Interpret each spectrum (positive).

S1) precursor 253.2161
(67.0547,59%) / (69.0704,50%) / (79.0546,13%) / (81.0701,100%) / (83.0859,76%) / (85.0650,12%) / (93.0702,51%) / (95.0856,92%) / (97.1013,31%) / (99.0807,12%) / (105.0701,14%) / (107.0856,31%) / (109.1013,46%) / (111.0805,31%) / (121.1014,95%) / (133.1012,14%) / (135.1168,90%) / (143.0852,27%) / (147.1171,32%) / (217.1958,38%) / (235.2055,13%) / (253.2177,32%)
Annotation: Ion formula C16H29O2+; adduct and structure open. (p = 0.99). tR 4.5 min.
Fragment ions: 253.2177: C16H29O2+ precursor | 235.2055: C16H27O+ (H2O lost) | 217.1958: C16H25+ (2 H2O lost) | 135.1168: C10H15+ (C6H14O2 lost) | 133.1012: C10H13+ (C6H16O2 lost) | 121.1014: C9H13+ (C7H16O2 lost) | 111.0805: C7H11O+ (C9H18O lost) | 109.1013: C8H13+ (C8H16O2 lost) | 107.0856: C8H11+ (C8H18O2 lost) | 105.0701: C8H9+ (C8H20O2 lost) | 99.0807: C6H11O+ (C10H18O lost) | 97.1013: C7H13+ (C9H16O2 lost) | 95.0856: C7H11+ (C9H18O2 lost) | 93.0702: C7H9+ (C9H20O2 lost) | 85.0650: C5H9O+ (C11H20O lost) | 83.0859: C6H11+ (C10H18O2 lost) | 81.0701: C6H9+ (C10H20O2 lost) | 79.0546: C6H7+ (C10H22O2 lost) | 69.0704: C5H9+ (C11H20O2 lost) | 67.0547: C5H7+ (C11H22O2 lost)

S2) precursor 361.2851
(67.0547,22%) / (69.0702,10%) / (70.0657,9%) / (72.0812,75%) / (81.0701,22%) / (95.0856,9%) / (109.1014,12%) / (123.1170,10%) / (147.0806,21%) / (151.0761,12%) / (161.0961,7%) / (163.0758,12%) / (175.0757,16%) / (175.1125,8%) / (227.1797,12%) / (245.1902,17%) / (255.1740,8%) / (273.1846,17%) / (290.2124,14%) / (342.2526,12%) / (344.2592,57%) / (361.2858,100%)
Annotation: Ion formula C22H37N2O2+; adduct and structure open. (p = 0.99). tR 4.5 min.
Fragment ions: 361.2858: C22H37N2O2+ precursor | 344.2592: C22H34NO2+ (NH3 lost) | 290.2124: C18H28NO2+ (C4H9N lost) | 273.1846: C18H25O2+ (C4H12N2 lost) | 245.1902: C17H25O+ (C5H12N2O lost) | 227.1797: C17H23+ (C5H14N2O2 lost) | 175.1125: C12H15O+ (C10H22N2O lost) | 175.0757: C11H11O2+ (C11H26N2 lost) | 163.0758: C10H11O2+ (C12H26N2 lost) | 161.0961: C11H13O+ | 151.0761: C9H11O2+ | 147.0806: C10H11O+ | 123.1170: C9H15+ | 109.1014: C8H13+ | 95.0856: C7H11+ | 81.0701: C6H9+ | 72.0812: C4H10N+ | 70.0657: C4H8N+ | 69.0702: C5H9+ | 67.0547: C5H7+

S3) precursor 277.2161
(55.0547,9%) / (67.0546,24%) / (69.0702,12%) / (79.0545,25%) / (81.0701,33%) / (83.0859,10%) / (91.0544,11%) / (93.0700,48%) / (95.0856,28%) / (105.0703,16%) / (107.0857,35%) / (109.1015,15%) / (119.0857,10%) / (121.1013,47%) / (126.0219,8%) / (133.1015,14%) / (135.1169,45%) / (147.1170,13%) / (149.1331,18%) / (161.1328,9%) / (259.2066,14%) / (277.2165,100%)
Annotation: Ion formula C18H29O2+; adduct and structure open. Likely class: Fatty Acyls. (p = 1.00). tR 4.5 min.
Fragment ions: 277.2165: C18H29O2+ precursor | 259.2066: C18H27O+ (H2O lost) | 161.1328: C12H17+ (C6H12O2 lost) | 149.1331: C11H17+ (C7H12O2 lost) | 147.1170: C11H15+ (C7H14O2 lost) | 135.1169: C10H15+ (C8H14O2 lost) | 133.1015: C10H13+ (C8H16O2 lost) | 121.1013: C9H13+ (C9H16O2 lost) | 119.0857: C9H11+ (C9H18O2 lost) | 109.1015: C8H13+ (C10H16O2 lost) | 107.0857: C8H11+ (C10H18O2 lost) | 105.0703: C8H9+ (C10H20O2 lost) | 95.0856: C7H11+ (C11H18O2 lost) | 93.0700: C7H9+ (C11H20O2 lost) | 91.0544: C7H7+ (C11H22O2 lost) | 83.0859: C6H11+ (C12H18O2 lost) | 81.0701: C6H9+ (C12H20O2 lost) | 79.0545: C6H7+ (C12H22O2 lost) | 69.0702: C5H9+ | 67.0546: C5H7+ | 55.0547: C4H7+

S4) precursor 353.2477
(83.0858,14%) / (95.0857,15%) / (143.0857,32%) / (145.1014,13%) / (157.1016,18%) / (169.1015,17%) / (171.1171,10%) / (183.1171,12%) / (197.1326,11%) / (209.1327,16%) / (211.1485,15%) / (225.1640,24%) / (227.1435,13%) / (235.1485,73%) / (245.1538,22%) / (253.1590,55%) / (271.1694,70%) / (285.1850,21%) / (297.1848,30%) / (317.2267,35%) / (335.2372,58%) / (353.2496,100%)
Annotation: Ion formula C24H33O2+; adduct and structure open. Likely class: Steroids and steroid derivatives. (p = 0.99). tR 4.6 min.
Fragment ions: 353.2496: C24H33O2+ precursor | 335.2372: C24H31O+ (H2O lost) | 317.2267: C24H29+ (2 H2O lost) | 297.1848: C20H25O2+ (C4H8 lost) | 285.1850: C19H25O2+ (C5H8 lost) | 271.1694: C18H23O2+ (C6H10 lost) | 253.1590: C18H21O+ (C6H12O lost) | 245.1538: C16H21O2+ (C8H12 lost) | 235.1485: C18H19+ (C6H14O2 lost) | 227.1435: C16H19O+ (C8H14O lost) | 225.1640: C17H21+ (C7H12O2 lost) | 211.1485: C16H19+ (C8H14O2 lost) | 209.1327: C16H17+ (C8H16O2 lost) | 197.1326: C15H17+ (C9H16O2 lost) | 183.1171: C14H15+ (C10H18O2 lost) | 171.1171: C13H15+ (C11H18O2 lost) | 169.1015: C13H13+ (C11H20O2 lost) | 157.1016: C12H13+ (C12H20O2 lost) | 145.1014: C11H13+ | 143.0857: C11H11+ | 95.0857: C7H11+ | 83.0858: C6H11+

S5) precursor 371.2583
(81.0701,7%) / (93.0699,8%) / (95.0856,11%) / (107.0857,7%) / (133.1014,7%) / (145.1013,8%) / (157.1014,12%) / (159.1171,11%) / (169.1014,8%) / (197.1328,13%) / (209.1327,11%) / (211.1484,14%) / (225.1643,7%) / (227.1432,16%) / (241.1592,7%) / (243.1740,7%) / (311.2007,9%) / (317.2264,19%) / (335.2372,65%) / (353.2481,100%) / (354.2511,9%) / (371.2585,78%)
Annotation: Ion formula C24H35O3+; adduct and structure open. Likely class: Steroids and steroid derivatives. (p = 1.00). tR 4.6 min.
Fragment ions: 371.2585: C24H35O3+ precursor | 353.2481: C24H33O2+ (H2O lost) | 335.2372: C24H31O+ (2 H2O lost) | 317.2264: C24H29+ (3 H2O lost) | 311.2007: C21H27O2+ (C3H8O lost) | 243.1740: C17H23O+ (C7H12O2 lost) | 241.1592: C17H21O+ (C7H14O2 lost) | 227.1432: C16H19O+ (C8H16O2 lost) | 225.1643: C17H21+ (C7H14O3 lost) | 211.1484: C16H19+ (C8H16O3 lost) | 209.1327: C16H17+ (C8H18O3 lost) | 197.1328: C15H17+ (C9H18O3 lost) | 169.1014: C13H13+ | 159.1171: C12H15+ | 157.1014: C12H13+ | 145.1013: C11H13+ | 133.1014: C10H13+ | 107.0857: C8H11+ | 95.0856: C7H11+ | 93.0699: C7H9+ | 81.0701: C6H9+

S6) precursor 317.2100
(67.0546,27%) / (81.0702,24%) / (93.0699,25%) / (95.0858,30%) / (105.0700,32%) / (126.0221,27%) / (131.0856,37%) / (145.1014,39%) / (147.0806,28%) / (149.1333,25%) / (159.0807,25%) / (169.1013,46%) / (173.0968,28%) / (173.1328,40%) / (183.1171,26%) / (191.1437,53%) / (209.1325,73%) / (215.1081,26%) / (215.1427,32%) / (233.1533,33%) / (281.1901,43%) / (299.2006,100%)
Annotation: Tentative composition C20H29O3+. (p = 0.80). tR 4.6 min.
Fragment ions: 299.2006: C20H27O2+ (H2O lost) | 281.1901: C20H25O+ (2 H2O lost) | 233.1533: C15H21O2+ (C5H8O lost) | 215.1427: C15H19O+ (C5H10O2 lost) | 191.1437: C13H19O+ (C7H10O2 lost) | 183.1171: C14H15+ (C6H14O3 lost) | 173.1328: C13H17+ (C7H12O3 lost) | 173.0968: C12H13O+ (C8H16O2 lost) | 169.1013: C13H13+ (C7H16O3 lost) | 159.0807: C11H11O+ (C9H18O2 lost) | 149.1333: C11H17+ (C9H12O3 lost) | 147.0806: C10H11O+ (C10H18O2 lost) | 145.1014: C11H13+ (C9H16O3 lost) | 131.0856: C10H11+ (C10H18O3 lost) | 105.0700: C8H9+ | 95.0858: C7H11+ | 93.0699: C7H9+ | 81.0702: C6H9+ | 67.0546: C5H7+

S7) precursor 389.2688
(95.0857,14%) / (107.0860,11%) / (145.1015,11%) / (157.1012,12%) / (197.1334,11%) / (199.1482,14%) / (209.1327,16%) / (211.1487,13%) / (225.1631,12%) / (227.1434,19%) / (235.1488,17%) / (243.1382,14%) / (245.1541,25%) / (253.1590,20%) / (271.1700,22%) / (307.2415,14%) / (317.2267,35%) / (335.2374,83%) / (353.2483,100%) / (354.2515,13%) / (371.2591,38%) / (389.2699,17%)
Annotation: Ion formula C24H37O4+; adduct and structure open. (p = 1.00). tR 4.6 min.
Fragment ions: 389.2699: C24H37O4+ precursor | 371.2591: C24H35O3+ (H2O lost) | 353.2483: C24H33O2+ (2 H2O lost) | 335.2374: C24H31O+ (3 H2O lost) | 317.2267: C24H29+ (H8O4 lost) | 307.2415: C23H31+ (CH6O4 lost) | 271.1700: C18H23O2+ (C6H14O2 lost) | 245.1541: C16H21O2+ (C8H16O2 lost) | 243.1382: C16H19O2+ (C8H18O2 lost) | 227.1434: C16H19O+ (C8H18O3 lost) | 211.1487: C16H19+ (C8H18O4 lost) | 209.1327: C16H17+ (C8H20O4 lost) | 199.1482: C15H19+ (C9H18O4 lost) | 197.1334: C15H17+ (C9H20O4 lost) | 157.1012: C12H13+ | 145.1015: C11H13+ | 107.0860: C8H11+ | 95.0857: C7H11+

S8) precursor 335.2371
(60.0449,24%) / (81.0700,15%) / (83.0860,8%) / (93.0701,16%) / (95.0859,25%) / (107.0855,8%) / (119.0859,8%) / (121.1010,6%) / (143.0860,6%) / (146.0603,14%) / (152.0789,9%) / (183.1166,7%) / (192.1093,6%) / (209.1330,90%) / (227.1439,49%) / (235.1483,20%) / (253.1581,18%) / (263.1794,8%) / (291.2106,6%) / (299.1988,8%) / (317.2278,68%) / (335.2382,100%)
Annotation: Tentative composition C24H31O+. May be an in-source fragment. (p = 0.85). tR 4.6 min.
Fragment ions: 335.2382: C24H31O+ precursor | 317.2278: C24H29+ (H2O lost) | 291.2106: C22H27+ (C2H4O lost) | 263.1794: C20H23+ (C4H8O lost) | 235.1483: C18H19+ (C6H12O lost) | 227.1439: C16H19O+ (C8H12 lost) | 209.1330: C16H17+ (C8H14O lost) | 183.1166: C14H15+ (C10H16O lost) | 143.0860: C11H11+ (C13H20O lost) | 121.1010: C9H13+ | 119.0859: C9H11+ | 107.0855: C8H11+ | 95.0859: C7H11+ | 93.0701: C7H9+ | 83.0860: C6H11+ | 81.0700: C6H9+

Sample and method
Organism: Mus musculus
Mass spectrometer: Q Exactive
Sample: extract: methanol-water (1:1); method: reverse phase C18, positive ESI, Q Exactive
Study: ABX 3D Mouse Plates 1-16
Keywords: 3DMouse
